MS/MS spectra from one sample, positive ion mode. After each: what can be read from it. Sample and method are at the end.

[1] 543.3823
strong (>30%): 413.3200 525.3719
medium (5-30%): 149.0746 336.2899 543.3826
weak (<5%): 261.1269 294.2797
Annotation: Likely formula C29H54N2O5S ([M+H]+, ion C29H55N2O5S+). It comes off at 3.2 min.
Candidates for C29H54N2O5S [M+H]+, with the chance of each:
- CCCCCCCCC=CCCCCCCCC(=O)SCCNC(=O)CCNC(=O)C(O)C(C)(C)CO (in silico) (0.17)
- not listed (0.83)
Peaks:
- m/z 543.3826 C29H55N2O5S+ precursor
- m/z 525.3719 C29H53N2O4S+ loss of H2O
- m/z 413.3200 C23H45N2O2S+
- m/z 336.2899 C21H38NO2+
- m/z 294.2797 C19H36NO+
- m/z 149.0746 C5H13N2OS+

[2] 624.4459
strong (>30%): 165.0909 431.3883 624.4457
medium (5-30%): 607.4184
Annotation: Likely formula C35H58O8 ([M+NH4]+, ion C35H62NO8+). It comes off at 3.0 min.
Candidates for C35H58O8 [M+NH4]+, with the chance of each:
- Cc1c(C)c2c(c(C)c1OC1OC(C(=O)O)C(O)C(O)C1O)CCC(C)(CCCC(C)CCCC(C)CCCC(C)C)O2 (in silico) (0.23)
- not listed (0.77)
Peaks:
- m/z 624.4457 C35H62NO8+ precursor
- m/z 607.4184 C35H59O8+ loss of NH3
- m/z 431.3883 C29H51O2+
- m/z 165.0909 C10H13O2+

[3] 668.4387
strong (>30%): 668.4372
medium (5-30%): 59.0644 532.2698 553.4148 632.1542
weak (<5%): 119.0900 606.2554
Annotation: Unknown. It comes off at 3.0 min.

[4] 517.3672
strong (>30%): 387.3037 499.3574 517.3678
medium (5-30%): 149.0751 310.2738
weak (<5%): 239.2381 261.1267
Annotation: Likely formula C27H52N2O5S ([M+H]+, ion C27H53N2O5S+). Likely class: Fatty Acyls. It comes off at 3.1 min.
Candidates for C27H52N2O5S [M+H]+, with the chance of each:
- CCCCCCCCCCCCCCCC(=O)SCCNC(=O)CCNC(=O)C(O)C(C)(C)CO (in silico) (0.17)
- not listed (0.83)
Peaks:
- m/z 517.3678 C27H53N2O5S+ precursor
- m/z 499.3574 C27H51N2O4S+ loss of H2O
- m/z 310.2738 C19H36NO2+
- m/z 149.0751 C5H13N2OS+

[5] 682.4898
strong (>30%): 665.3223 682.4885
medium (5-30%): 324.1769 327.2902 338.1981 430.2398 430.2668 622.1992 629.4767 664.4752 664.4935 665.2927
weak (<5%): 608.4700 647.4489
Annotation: No confident match or formula. It comes off at 3.2 min.

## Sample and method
Run details: run type: pooled QC; method: positive mode
Title: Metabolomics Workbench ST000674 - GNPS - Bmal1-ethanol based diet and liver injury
Tags: Metabolomics Workbench, ST000674, MS analysis
Accession: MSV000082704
